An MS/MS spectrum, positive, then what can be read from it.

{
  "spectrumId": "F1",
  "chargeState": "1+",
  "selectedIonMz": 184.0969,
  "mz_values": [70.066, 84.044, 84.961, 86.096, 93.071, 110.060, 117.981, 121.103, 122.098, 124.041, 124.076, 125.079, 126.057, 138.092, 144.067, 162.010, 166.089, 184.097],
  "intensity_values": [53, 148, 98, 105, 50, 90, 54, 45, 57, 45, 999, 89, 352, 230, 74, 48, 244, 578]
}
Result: Composition C9H14NO3+; not identified further. Elutes at 2.1 min.
Fragment ions: 184.097 = precursor; 138.092 = C8H12NO+ (CH2O2 lost); 124.076 = C7H10NO+ (C2H4O2 lost); 122.098 = C8H12N+ (CH2O3 lost); 110.060 = C6H8NO+ (C3H6O2 lost); 93.071 = C7H9+ (C2H5NO3 lost); 86.096 = C5H12N+ (C4H2O3 lost); 84.044 = C4H6NO+; 70.066 = C4H8N+

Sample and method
Sample origin: Mus musculus
MS platform: Q-Exactive
Preparation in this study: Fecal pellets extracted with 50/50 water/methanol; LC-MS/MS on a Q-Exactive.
Sample: treatment: intermittent hypoxia (IHH); extract: 50/50 water/methanol; dose: 8 weeks; setting: In chamber; cage: 2; time: collection 15; latitude and longitude as deposited: 32.84 N, 117.26 W; medium: high-fat diet; genotype: LDLR knockout; material: feces
Dataset: Mouse Fecal Metabolites
MassIVE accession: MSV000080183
